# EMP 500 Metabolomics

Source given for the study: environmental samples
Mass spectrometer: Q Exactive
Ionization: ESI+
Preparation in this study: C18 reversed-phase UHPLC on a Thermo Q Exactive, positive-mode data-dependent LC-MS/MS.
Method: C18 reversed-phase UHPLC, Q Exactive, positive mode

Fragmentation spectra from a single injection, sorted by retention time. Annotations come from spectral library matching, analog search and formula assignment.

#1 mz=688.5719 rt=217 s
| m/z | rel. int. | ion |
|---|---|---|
| 67.055 | 40 | C5H7+ |
| 69.070 | 18 | C5H9+ |
| 79.054 | 30 | C6H7+ |
| 81.070 | 82 | C6H9+ |
| 83.086 | 19 | C6H11+ |
| 85.065 | 32 | C5H9O+ |
| 91.054 | 27 | C7H7+ |
| 93.070 | 50 | C7H9+ |
| 95.086 | 100 | C7H11+ |
| 105.070 | 25 | C8H9+ |
| 107.085 | 42 | C8H11+ |
| 109.101 | 58 | C8H13+ |
| 119.086 | 33 | C9H11+ |
| 121.101 | 78 | C9H13+ |
| 123.117 | 32 | C9H15+ |
| 131.086 | 52 | C10H11+ |
| 133.101 | 38 |  |
| 135.117 | 58 | C10H15+ |
| 141.091 | 21 | C8H13O2+ |
| 145.101 | 42 | C11H13+ |
| 147.117 | 34 | C11H15+ |
| 149.132 | 29 | C11H17+ |
| 159.117 | 19 | C12H15+ |
| 161.133 | 19 | C12H17+ |
| 163.148 | 20 | C12H19+ |
| 171.117 | 18 | C13H15+ |
| 173.132 | 20 | C13H17+ |
| 175.148 | 26 | C13H19+ |
| 184.074 | 31 | C9H12O4+• |
| 185.133 | 19 | C14H17+ |
| 189.165 | 16 | C14H21+ |
| 369.352 | 30 | C27H45+ |
| 387.362 | 30 |  |
| 423.384 | 16 | C27H51O3+ |
| 517.438 | 19 |  |
| 535.453 | 18 |  |
Result: Level 4: C39H78NO8+.

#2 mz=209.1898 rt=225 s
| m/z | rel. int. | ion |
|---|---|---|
| 55.055 | 4 | C4H7+ |
| 57.070 | 16 | C4H9+ |
| 59.050 | 10 | C3H7O+ |
| 69.070 | 8 | C5H9+ |
| 81.070 | 6 | C6H9+ |
| 83.049 | 4 | C5H7O+ |
| 83.086 | 18 | C6H11+ |
| 84.960 | 17 |  |
| 85.065 | 5 | C5H9O+ |
| 85.101 | 15 | C6H13+ |
| 87.044 | 13 |  |
| 89.060 | 5 |  |
| 93.070 | 5 | C7H9+ |
| 95.086 | 36 | C7H11+ |
| 97.065 | 6 | C6H9O+ |
| 97.101 | 5 | C7H13+ |
| 102.970 | 4 |  |
| 103.075 | 5 |  |
| 107.086 | 18 | C8H11+ |
| 109.101 | 18 | C8H13+ |
| 111.080 | 9 | C7H11O+ loss of C7H14 |
| 121.101 | 11 | C9H13+ loss of C5H12O |
| 123.117 | 4 | C9H15+ loss of C5H10O |
| 125.096 | 35 | C8H13O+ loss of C6H12 |
| 135.117 | 31 | C10H15+ loss of C4H10O |
| 139.112 | 4 | C9H15O+ loss of C5H10 |
| 143.997 | 5 |  |
| 149.132 | 4 | C11H17+ loss of C3H8O |
| 150.066 | 14 |  |
| 151.148 | 4 | C11H19+ loss of C3H6O |
| 153.127 | 72 | C10H17O+ loss of C4H8 |
| 167.143 | 12 | C11H19O+ loss of C3H6 |
| 168.077 | 8 |  |
| 175.096 | 6 |  |
| 191.179 | 8 | C14H23+ loss of H2O |
| 209.190 | 100 | C14H25O+ (precursor) |
Result: The ion is C14H25O+. Estimated probability 1.00.
Ranked candidates for C14H26O2 [M+H-H2O]+: 2,4,7,9-Tetramethyl-5-decyne-4,7-diol, CC(C)CC(C)(O)C#CC(C)(O)CC(C)C, p=0.30; not listed, p=0.70

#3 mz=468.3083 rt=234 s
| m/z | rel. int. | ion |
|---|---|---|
| 60.081 | 5 | C3H10N+ |
| 81.070 | 3 |  |
| 86.097 | 16 | C5H12N+ |
| 95.086 | 3 |  |
| 104.107 | 98 | C5H14NO+ |
| 119.085 | 2 |  |
| 123.117 | 2 |  |
| 125.000 | 6 | C2H6O4P+ |
| 184.073 | 100 | C5H15NO4P+ |
| 285.242 | 2 |  |
| 450.297 | 6 | C22H45NO6P+ loss of H2O |
| 468.308 | 16 | C22H47NO7P+ (precursor) |
Result: [M+H]+ of LPC 14:0, C22H46NO7P (rule-based lipid annotation). Branching and the place of the chain on the backbone are not determined.

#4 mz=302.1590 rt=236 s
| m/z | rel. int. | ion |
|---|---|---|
| 55.055 | 13 | C4H7+ |
| 56.050 | 14 | C3H6N+ |
| 56.062 | 6 |  |
| 57.070 | 4 | C4H9+ |
| 67.055 | 5 | C5H7+ |
| 69.070 | 3 |  |
| 71.086 | 3 |  |
| 81.070 | 15 | C6H9+ |
| 82.078 | 7 |  |
| 83.049 | 41 | C5H7O+ |
| 83.086 | 6 | C6H11+ |
| 84.044 | 22 | C4H6NO+ |
| 85.065 | 3 |  |
| 86.060 | 7 | C4H8NO+ |
| 88.076 | 2 |  |
| 89.060 | 3 |  |
| 95.085 | 6 | C7H11+ |
| 102.055 | 3 |  |
| 107.085 | 9 | C8H11+ |
| 109.101 | 3 |  |
| 112.088 | 3 |  |
| 115.039 | 9 | C5H7O3+ |
| 120.066 | 5 | C4H10NO3+ |
| 122.109 | 9 |  |
| 123.117 | 100 | C9H15+ |
| 124.120 | 4 |  |
| 125.096 | 13 | C8H13O+ |
| 170.117 | 3 |  |
| 284.294 | 2 |  |
Result: The ion is C14H24NO6+. Estimated probability 0.96.

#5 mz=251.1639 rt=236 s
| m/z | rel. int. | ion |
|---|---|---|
| 57.070 | 58 | C4H9+ |
| 67.055 | 17 | C5H7+ |
| 69.070 | 12 | C5H9+ |
| 73.029 | 23 |  |
| 79.054 | 15 | C6H7+ |
| 80.948 | 16 |  |
| 81.034 | 22 |  |
| 81.070 | 48 | C6H9+ |
| 87.044 | 25 | C4H7O2+ |
| 89.060 | 14 |  |
| 91.054 | 26 | C7H7+ |
| 93.070 | 34 | C7H9+ |
| 95.049 | 17 | C6H7O+ |
| 95.085 | 31 | C7H11+ |
| 105.070 | 17 | C8H9+ |
| 107.086 | 29 | C8H11+ |
| 109.028 | 57 |  |
| 109.065 | 13 | C7H9O+ |
| 109.101 | 21 | C8H13+ |
| 117.070 | 15 | C9H9+ |
| 119.086 | 19 | C9H11+ |
| 121.065 | 21 | C8H9O+ |
| 121.101 | 12 | C9H13+ |
| 131.086 | 15 | C10H11+ |
| 133.101 | 22 |  |
| 135.081 | 17 | C9H11O+ |
| 139.039 | 13 | C7H7O3+ |
| 145.101 | 12 | C11H13+ |
| 149.133 | 17 | C11H17+ |
| 159.117 | 30 | C12H15+ loss of C3H8O3 |
| 161.096 | 33 | C11H13O+ loss of C4H10O2 |
| 173.133 | 17 | C13H17+ loss of C2H6O3 |
| 177.127 | 62 | C12H17O+ loss of C3H6O2 |
| 195.101 | 82 | C11H15O3+ loss of C4H8 |
| 201.127 | 15 |  |
| 251.165 | 100 | C15H23O3+ (precursor) |
Result: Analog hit: 4,4a-Dimethyl-6-prop-1-en-2-yl-1,3,4,5,6,7-hexahydronaphthalen-2-one | C=C(C)C1CC=C2CC(=O)CC(C)C2(C)C1 | [M+H]+ | delta +31.9898 | +O2. That gives C15H22O3 ([M+H]+). The scaffold is a hypothesis.

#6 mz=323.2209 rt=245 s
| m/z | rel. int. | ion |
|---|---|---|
| 55.018 | 16 | C3H3O+ |
| 55.055 | 9 | C4H7+ |
| 67.055 | 11 | C5H7+ |
| 69.070 | 15 | C5H9+ |
| 79.054 | 11 | C6H7+ |
| 81.070 | 24 | C6H9+ |
| 83.086 | 11 | C6H11+ |
| 93.070 | 20 | C7H9+ |
| 95.085 | 28 | C7H11+ |
| 97.065 | 68 | C6H9O+ |
| 105.070 | 14 | C8H9+ |
| 107.086 | 17 | C8H11+ |
| 109.065 | 11 | C7H9O+ |
| 109.101 | 20 | C8H13+ |
| 119.085 | 17 | C9H11+ |
| 121.065 | 17 | C8H9O+ |
| 121.101 | 19 | C9H13+ |
| 123.080 | 12 | C8H11O+ |
| 123.117 | 10 | C9H15+ |
| 131.086 | 13 | C10H11+ |
| 133.101 | 15 |  |
| 135.117 | 17 | C10H15+ |
| 137.096 | 11 | C9H13O+ |
| 147.116 | 15 | C11H15+ |
| 151.112 | 10 | C10H15O+ |
| 157.101 | 10 |  |
| 163.112 | 70 | C11H15O+ |
| 175.112 | 13 | C12H15O+ |
| 177.128 | 10 | C12H17O+ |
| 189.127 | 11 | C13H17O+ |
| 259.205 | 42 | C18H27O+ loss of CH2O2 + H2O |
| 269.190 | 10 | C19H25O+ loss of 3 H2O |
| 277.216 | 45 | C18H29O2+ loss of CH2O2 |
| 287.201 | 44 | C19H27O2+ loss of 2 H2O |
| 305.211 | 100 | C19H29O3+ loss of H2O |
| 323.225 | 18 | C19H31O4+ (precursor) |
Result: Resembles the [M+H-2H2O]+ spectrum of FA 18:2;O3 (m/z 293.2111); the precursor differs by +CH2O. Ion formula C19H31O4+. The link is tentative.

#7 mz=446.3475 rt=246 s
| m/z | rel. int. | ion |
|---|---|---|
| 55.018 | 1 | C3H3O+ |
| 57.070 | 3 | C4H9+ |
| 58.066 | 5 | C3H8N+ |
| 60.081 | 2 |  |
| 67.055 | 1 | C5H7+ |
| 69.070 | 1 | C5H9+ |
| 71.086 | 3 | C5H11+ |
| 73.029 | 1 | C3H5O2+ |
| 81.070 | 2 | C6H9+ |
| 83.086 | 1 | C6H11+ |
| 85.028 | 1 | C4H5O2+ |
| 85.101 | 2 | C6H13+ |
| 87.044 | 1 | C4H7O2+ |
| 89.060 | 1 |  |
| 95.085 | 2 | C7H11+ |
| 97.101 | 1 | C7H13+ |
| 100.112 | 5 | C6H14N+ |
| 109.101 | 1 | C8H13+ |
| 119.086 | 2 | C9H11+ |
| 123.117 | 1 | C9H15+ |
| 133.065 | 1 | C9H9O+ |
| 133.086 | 1 |  |
| 133.101 | 1 |  |
| 135.081 | 1 | C9H11O+ |
| 144.102 | 6 | C7H14NO2+ |
| 149.096 | 1 | C10H13O+ |
| 236.149 | 10 | C10H22NO5+ |
| 285.242 | 3 | C17H33O3+ |
| 428.335 | 1 |  |
| 446.348 | 100 | C24H48NO6+ (precursor) |
Result: LDGTS 14:0, C24H47NO6, [M+H]+; lyso-DGTS or lyso-DGTA betaine lipid by its class-specific fragments.

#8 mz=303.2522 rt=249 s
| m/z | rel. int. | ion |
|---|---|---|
| 55.055 | 6 | C4H7+ |
| 57.034 | 8 | C3H5O+ |
| 57.070 | 100 | C4H9+ |
| 67.055 | 20 | C5H7+ |
| 69.070 | 28 | C5H9+ |
| 71.086 | 88 | C5H11+ |
| 75.044 | 5 | C3H7O2+ |
| 79.054 | 2 | C6H7+ |
| 81.070 | 39 | C6H9+ |
| 83.086 | 17 | C6H11+ |
| 85.065 | 2 | C5H9O+ |
| 85.101 | 49 | C6H13+ |
| 89.060 | 5 |  |
| 95.086 | 72 | C7H11+ |
| 96.089 | 3 |  |
| 97.101 | 18 | C7H13+ |
| 99.117 | 2 | C7H15+ |
| 103.075 | 3 | C5H11O2+ |
| 107.085 | 2 |  |
| 109.101 | 38 | C8H13+ |
| 111.117 | 15 | C8H15+ |
| 117.070 | 6 |  |
| 119.086 | 2 |  |
| 123.117 | 18 | C9H15+ |
| 131.085 | 8 |  |
| 137.132 | 10 | C10H17+ |
| 151.148 | 2 | C11H19+ |
| 173.132 | 9 |  |
| 193.195 | 3 | C14H25+ |
| 211.206 | 31 | C14H27O+ loss of C3H8O3 |
| 229.216 | 10 | C14H29O2+ loss of C3H6O2 |
| 285.242 | 75 | C17H33O3+ loss of H2O |
| 286.245 | 5 |  |
Result: [M+H]+ of MG 14:0, C17H34O4; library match, given at the level the spectrum supports. Belongs to monoacylglycerol.

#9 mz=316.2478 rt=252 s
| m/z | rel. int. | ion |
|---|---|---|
| 55.055 | 3 | C4H7+ |
| 57.070 | 6 | C4H9+ |
| 67.055 | 5 | C5H7+ |
| 69.070 | 11 | C5H9+ |
| 71.086 | 3 | C5H11+ |
| 76.040 | 100 | C2H6NO2+ |
| 79.054 | 3 | C6H7+ |
| 81.070 | 7 | C6H9+ |
| 83.086 | 11 | C6H11+ |
| 93.070 | 5 | C7H9+ |
| 95.085 | 7 | C7H11+ |
| 97.065 | 3 | C6H9O+ |
| 97.101 | 9 | C7H13+ |
| 107.085 | 5 | C8H11+ |
| 109.101 | 9 | C8H13+ |
| 111.117 | 4 | C8H15+ |
| 121.101 | 8 | C9H13+ |
| 123.117 | 6 | C9H15+ |
| 135.117 | 10 | C10H15+ |
| 149.133 | 9 | C11H17+ |
| 187.112 | 3 |  |
| 205.195 | 6 | C15H25+ |
| 223.206 | 4 | C15H27O+ loss of C2H7NO3 |
| 298.237 | 19 | C17H32NO3+ loss of H2O |
| 316.249 | 2 | C17H34NO4+ (precursor) |
Result: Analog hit: 3-hydroxyhexadecanoyl glycine | CCCCCCCCCCCCCC(O)CC(=O)NCC(=O)O | [M+H]+ | delta -14.0157 | -CH2. Formula C17H33NO4, [M+H]+. Reads as one CH2 fewer (demethylated form or lower homolog).

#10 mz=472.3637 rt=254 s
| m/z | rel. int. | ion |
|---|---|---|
| 55.055 | 2 | C4H7+ |
| 57.070 | 2 | C4H9+ |
| 58.066 | 5 | C3H8N+ |
| 59.061 | 2 |  |
| 60.081 | 2 |  |
| 67.055 | 2 | C5H7+ |
| 69.070 | 4 | C5H9+ |
| 71.086 | 1 | C5H11+ |
| 73.029 | 1 | C3H5O2+ |
| 79.054 | 1 | C6H7+ |
| 81.070 | 5 | C6H9+ |
| 83.086 | 3 | C6H11+ |
| 89.059 | 2 |  |
| 93.070 | 2 | C7H9+ |
| 95.085 | 5 | C7H11+ |
| 97.101 | 1 | C7H13+ |
| 100.112 | 5 | C6H14N+ |
| 101.071 | 1 |  |
| 107.086 | 3 | C8H11+ |
| 109.101 | 3 | C8H13+ |
| 119.086 | 2 | C9H11+ |
| 121.101 | 3 | C9H13+ |
| 123.080 | 1 | C8H11O+ |
| 123.117 | 2 | C9H15+ |
| 135.117 | 3 | C10H15+ |
| 144.102 | 5 | C7H14NO2+ |
| 149.133 | 1 | C11H17+ |
| 155.010 | 1 |  |
| 163.148 | 1 | C12H19+ |
| 236.149 | 12 | C10H22NO5+ |
| 299.257 | 4 | C18H35O3+ |
| 300.260 | 4 |  |
| 311.259 | 1 | C19H35O3+ |
| 426.215 | 3 |  |
| 447.347 | 1 |  |
| 472.363 | 100 | C26H50NO6+ (precursor) |
Result: Fragments are those of a lyso-DGTS or lyso-DGTA betaine lipid. Mass fits LDGTS 16:1, C26H49NO6, as [M+H]+.

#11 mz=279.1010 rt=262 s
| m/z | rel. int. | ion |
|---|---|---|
| 67.055 | 11 | C5H7+ |
| 69.070 | 3 |  |
| 81.070 | 17 | C6H9+ |
| 93.070 | 3 |  |
| 95.086 | 18 |  |
| 107.085 | 3 |  |
| 109.101 | 6 |  |
| 121.101 | 3 |  |
| 123.117 | 4 |  |
| 137.133 | 2 |  |
| 145.029 | 3 |  |
| 149.023 | 6 | C8H5O3+ |
| 152.062 | 2 |  |
| 165.070 | 3 |  |
| 167.086 | 52 | C13H11+ |
| 168.089 | 2 |  |
| 177.070 | 6 | C14H9+ |
| 178.078 | 6 |  |
| 179.086 | 10 | C14H11+ |
| 194.073 | 2 |  |
| 195.081 | 51 | C14H11O+ loss of C4H4O2 |
| 196.084 | 3 |  |
| 205.063 | 5 |  |
| 223.076 | 100 | C15H11O2+ loss of C3H4O |
| 224.078 | 6 |  |
| 233.060 | 19 | C16H9O2+ loss of C2H6O |
| 251.070 | 57 | C16H11O3+ loss of C2H4 |
| 252.074 | 5 |  |
Result: Ion C18H15O3+, likely [M+H]+ of C18H14O3; structure open. Estimated probability 0.94.
Ranked candidates for C18H14O3 [M+H]+: 2-ethoxy-3-phenylnaphthalene-1,4-dione, CCOC1=C(c2ccccc2)C(=O)c2ccccc2C1=O, p=0.34; 2-ethoxy-6-phenylnaphthalene-1,4-dione, CCOC1=CC(=O)c2cc(-c3ccccc3)ccc2C1=O, p=0.12; 2-(4-ethoxyphenyl)naphthalene-1,4-dione, CCOc1ccc(C2=CC(=O)c3ccccc3C2=O)cc1, p=0.05; 2-ethoxy-5-phenylnaphthalene-1,4-dione, CCOC1=CC(=O)c2c(cccc2-c2ccccc2)C1=O, p=0.03; not listed, p=0.46

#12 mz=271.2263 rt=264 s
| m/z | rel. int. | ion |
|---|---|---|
| 55.055 | 30 | C4H7+ |
| 57.070 | 75 | C4H9+ |
| 67.055 | 35 | C5H7+ |
| 69.070 | 100 | C5H9+ |
| 71.049 | 65 | C4H7O+ |
| 81.070 | 83 | C6H9+ |
| 83.086 | 74 | C6H11+ |
| 85.065 | 86 | C5H9O+ |
| 93.070 | 28 | C7H9+ |
| 95.086 | 89 | C7H11+ |
| 97.101 | 76 | C7H13+ |
| 99.081 | 23 | C6H11O+ |
| 105.070 | 22 |  |
| 107.085 | 24 | C8H11+ |
| 109.028 | 22 |  |
| 109.101 | 65 | C8H13+ |
| 111.081 | 17 | C7H11O+ |
| 111.117 | 50 | C8H15+ |
| 113.096 | 15 | C7H13O+ |
| 119.085 | 23 |  |
| 121.101 | 25 | C9H13+ |
| 123.117 | 58 | C9H15+ |
| 133.101 | 33 |  |
| 135.117 | 32 | C10H15+ |
| 137.133 | 30 | C10H17+ |
| 147.117 | 26 |  |
| 149.096 | 39 |  |
| 151.148 | 20 | C11H19+ |
| 161.133 | 23 |  |
| 165.128 | 15 |  |
| 207.211 | 22 |  |
| 211.149 | 26 |  |
| 217.195 | 36 |  |
| 225.222 | 19 |  |
| 235.206 | 20 |  |
| 271.230 | 71 |  |
Result: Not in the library, but it fragments like FA 16:1 offset by +15.9949 = +O. Ion C16H31O3+, neutral C16H30O3. The formula is firmer than the structure.

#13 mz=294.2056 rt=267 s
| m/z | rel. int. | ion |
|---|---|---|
| 57.070 | 26 | C4H9+ |
| 69.070 | 3 |  |
| 71.086 | 4 |  |
| 73.029 | 5 | C3H5O2+ |
| 80.948 | 5 |  |
| 81.070 | 4 |  |
| 82.945 | 3 |  |
| 95.086 | 4 | C7H11+ |
| 109.101 | 5 | C8H13+ |
| 149.023 | 10 | C8H5O3+ |
| 161.096 | 32 | C11H13O+ |
| 165.055 | 17 | C9H9O3+ |
| 175.111 | 8 | C12H15O+ |
| 179.107 | 10 | C11H15O2+ |
| 203.107 | 40 |  |
| 221.117 | 100 | C13H17O3+ loss of C4H11N |
| 222.121 | 4 |  |
Result: The ion is C17H28NO3+. Estimated probability 1.00.

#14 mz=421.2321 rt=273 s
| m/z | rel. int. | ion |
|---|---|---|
| 141.089 | 2 | C6H14NaO2+ |
| 146.982 | 40 | C2H5NaO4P+ |
| 156.033 | 2 |  |
| 203.045 | 7 | C6H13NaO4P+ |
| 221.055 | 13 | C6H15NaO5P+ |
| 321.144 | 31 | C12H27NaO6P+ |
| 322.149 | 2 |  |
| 421.235 | 100 | C18H39NaO7P+ (precursor) |
Result: Ion C18H39NaO7P+, likely [M+Na]+ of C18H39O7P; structure open. Class: Organic phosphoric acids and derivatives. Estimated probability 1.00.
Ranked candidates for C18H39O7P [M+Na]+: Tri(butoxyethyl)phosphate, CCCCOCCOP(=O)(OCCOCCCC)OCCOCCCC, p=0.17; not listed, p=0.83

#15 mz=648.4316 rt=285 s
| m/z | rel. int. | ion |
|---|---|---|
| 57.070 | 11 | C4H9+ |
| 59.050 | 6 |  |
| 71.086 | 27 | C5H11+ |
| 85.101 | 15 | C6H13+ |
| 87.044 | 50 | C4H7O2+ |
| 89.060 | 19 | C4H9O2+ |
| 103.039 | 100 | C4H7O3+ |
| 103.075 | 2 |  |
| 121.065 | 13 | C8H9O+ |
| 121.086 | 2 |  |
| 131.070 | 16 | C6H11O3+ |
| 133.086 | 14 |  |
| 135.081 | 5 | C9H11O+ |
| 147.065 | 11 | C6H11O4+ |
| 147.080 | 5 | C10H11O+ |
| 149.097 | 3 | C10H13O+ |
| 165.091 | 7 | C10H13O2+ |
| 175.097 | 9 | C8H15O4+ |
| 177.112 | 2 | C8H17O4+ |
| 191.092 | 4 | C8H15O5+ |
| 207.123 | 2 |  |
| 219.123 | 4 |  |
| 235.118 | 6 | C10H19O6+ |
| 247.207 | 11 |  |
| 291.231 | 18 | C19H31O2+ |
| 447.348 | 3 |  |
Result: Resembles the [M+NH4]+ spectrum of Nonoxynol-9 (CCCCCCCCCc1ccc(OCCOCCOCCOCCOCCOCCOCCOCCOCCO)cc1, m/z 634.4525); the precursor differs by +O -H2. That gives C33H58O11 ([M+NH4]+). The scaffold is a hypothesis.

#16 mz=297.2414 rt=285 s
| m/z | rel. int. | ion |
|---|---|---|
| 55.055 | 3 | C4H7+ |
| 57.070 | 9 | C4H9+ |
| 67.054 | 10 | C5H7+ |
| 69.070 | 16 | C5H9+ |
| 71.086 | 6 | C5H11+ |
| 73.029 | 6 |  |
| 79.054 | 6 | C6H7+ |
| 81.070 | 18 | C6H9+ |
| 83.086 | 11 | C6H11+ |
| 87.044 | 100 | C4H7O2+ |
| 89.060 | 11 |  |
| 93.070 | 6 | C7H9+ |
| 95.086 | 20 | C7H11+ |
| 97.101 | 3 | C7H13+ |
| 103.039 | 7 | C4H7O3+ |
| 107.086 | 9 | C8H11+ |
| 109.101 | 12 | C8H13+ |
| 121.101 | 12 | C9H13+ |
| 123.117 | 9 | C9H15+ |
| 131.070 | 7 | C6H11O3+ |
| 133.086 | 5 |  |
| 133.101 | 3 |  |
| 135.116 | 13 | C10H15+ |
| 137.132 | 5 | C10H17+ |
| 149.132 | 3 | C11H17+ |
| 151.148 | 3 | C11H19+ |
| 153.128 | 13 | C10H17O+ |
| 163.149 | 3 | C12H19+ |
| 175.097 | 18 |  |
| 177.164 | 3 | C13H21+ |
| 183.138 | 18 | C11H19O2+ |
| 233.227 | 3 |  |
| 243.211 | 3 |  |
| 251.238 | 3 |  |
| 261.221 | 7 |  |
| 279.232 | 18 | C18H31O2+ loss of H2O |
Result: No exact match. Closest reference: FA 18:1 ([M+H-H2O]+ 265.2526), shifted by +31.9898 (+O2). That gives C18H33O3+. The link is tentative.

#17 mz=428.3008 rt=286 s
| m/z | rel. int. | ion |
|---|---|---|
| 57.070 | 18 | C4H9+ |
| 59.061 | 3 |  |
| 69.070 | 4 | C5H9+ |
| 71.086 | 52 | C5H11+ |
| 80.948 | 7 |  |
| 85.101 | 28 | C6H13+ |
| 87.044 | 100 | C4H7O2+ |
| 89.060 | 9 |  |
| 93.070 | 3 |  |
| 95.086 | 4 |  |
| 103.039 | 43 | C4H7O3+ |
| 105.070 | 3 |  |
| 107.086 | 4 |  |
| 109.065 | 4 |  |
| 121.065 | 24 | C8H9O+ |
| 131.070 | 4 |  |
| 133.065 | 18 | C9H9O+ |
| 135.080 | 29 | C9H11O+ |
| 147.080 | 4 |  |
| 149.096 | 12 | C10H13O+ |
| 153.091 | 23 | C9H13O2+ |
| 159.081 | 10 | C11H11O+ |
| 161.096 | 13 | C11H13O+ |
| 165.091 | 19 | C10H13O2+ |
| 177.091 | 8 | C11H13O2+ |
| 179.107 | 13 | C11H15O2+ |
| 183.102 | 6 | C10H15O3+ |
| 221.117 | 48 | C13H17O3+ |
| 239.128 | 18 | C13H19O4+ |
| 285.133 | 31 | C14H21O6+ |
| 286.135 | 3 |  |
Result: The ion is C23H42NO6+. Estimated probability 0.96.

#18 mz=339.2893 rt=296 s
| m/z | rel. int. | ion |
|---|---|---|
| 67.055 | 7 | C5H7+ |
| 69.070 | 39 | C5H9+ |
| 71.086 | 7 | C5H11+ |
| 73.029 | 22 | C3H5O2+ |
| 80.948 | 7 |  |
| 81.070 | 21 | C6H9+ |
| 83.086 | 30 | C6H11+ |
| 87.044 | 15 | C4H7O2+ |
| 89.060 | 26 |  |
| 93.070 | 7 | C7H9+ |
| 95.086 | 53 | C7H11+ |
| 97.101 | 25 | C7H13+ |
| 107.086 | 17 | C8H11+ |
| 109.101 | 100 | C8H13+ |
| 111.081 | 15 | C7H11O+ |
| 111.117 | 8 | C8H15+ |
| 113.060 | 13 | C6H9O2+ |
| 121.101 | 27 | C9H13+ |
| 123.117 | 48 | C9H15+ |
| 133.087 | 14 |  |
| 135.117 | 17 | C10H15+ |
| 137.096 | 30 | C9H13O+ |
| 137.133 | 16 | C10H17+ |
| 139.112 | 12 | C9H15O+ |
| 149.132 | 29 | C11H17+ |
| 151.148 | 37 | C11H19+ |
| 163.149 | 16 | C12H19+ |
| 165.128 | 12 | C11H17O+ |
| 179.144 | 7 | C12H19O+ |
| 189.164 | 6 |  |
| 191.180 | 16 | C14H23+ |
| 261.220 | 11 |  |
| 303.269 | 19 | C21H35O+ loss of 2 H2O |
| 321.246 | 6 |  |
| 321.279 | 70 | C21H37O2+ loss of H2O |
| 322.282 | 6 |  |
Result: The ion is C21H39O3+. Estimated probability 0.99.

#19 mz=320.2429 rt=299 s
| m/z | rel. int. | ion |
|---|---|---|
| 57.070 | 6 | C4H9+ |
| 71.013 | 11 | C3H3O2+ |
| 89.023 | 100 | C3H5O3+ |
| 145.086 | 47 | C7H13O3+ |
Result: The ion is C16H34NO5+. Estimated probability 0.99.

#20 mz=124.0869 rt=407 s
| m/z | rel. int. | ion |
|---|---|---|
| 83.060 | 5 | C4H7N2+ loss of C2H3N |
| 84.045 | 2 |  |
| 84.056 | 1 | C3H6N3+ loss of C3H4 |
| 107.060 | 2 | C6H7N2+ loss of NH3 |
| 124.087 | 100 | C6H10N3+ (precursor) |
Result: The ion is C6H10N3+. Estimated probability 1.00.

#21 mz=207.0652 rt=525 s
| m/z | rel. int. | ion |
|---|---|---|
| 60.045 | 6 |  |
| 69.034 | 8 | C4H5O+ |
| 73.029 | 21 | C3H5O2+ |
| 81.034 | 29 | C5H5O+ |
| 84.960 | 23 |  |
| 85.029 | 7 | C4H5O2+ |
| 87.044 | 12 | C4H7O2+ |
| 89.060 | 9 |  |
| 95.013 | 7 | C5H3O2+ |
| 95.049 | 3 |  |
| 97.028 | 14 | C5H5O2+ |
| 99.044 | 3 |  |
| 105.070 | 8 | C8H9+ |
| 109.028 | 100 | C6H5O2+ loss of C5H6O2 |
| 111.044 | 6 | C6H7O2+ loss of C5H4O2 |
| 116.966 | 10 |  |
| 121.028 | 19 | C7H5O2+ loss of C4H6O2 |
| 123.044 | 3 |  |
| 125.023 | 12 | C6H5O3+ loss of C5H6O |
| 127.039 | 5 | C6H7O3+ loss of C5H4O |
| 133.064 | 10 | C9H9O+ loss of C2H2O3 |
| 137.059 | 6 | C8H9O2+ loss of C3H2O2 |
| 139.039 | 6 | C7H7O3+ loss of C4H4O |
| 143.997 | 6 |  |
| 147.044 | 14 | C9H7O2+ loss of C2H4O2 |
| 149.940 | 8 |  |
| 161.059 | 14 | C10H9O2+ loss of CH2O2 |
| 179.000 | 5 |  |
| 179.070 | 7 | C10H11O3+ loss of CO |
| 180.998 | 8 |  |
| 182.996 | 3 |  |
| 184.910 | 10 |  |
| 184.954 | 3 |  |
| 184.970 | 5 |  |
| 189.054 | 26 | C11H9O3+ loss of H2O |
| 207.066 | 28 | C11H11O4+ (precursor) |
Result: The ion is C11H11O4+. Estimated probability 1.00.
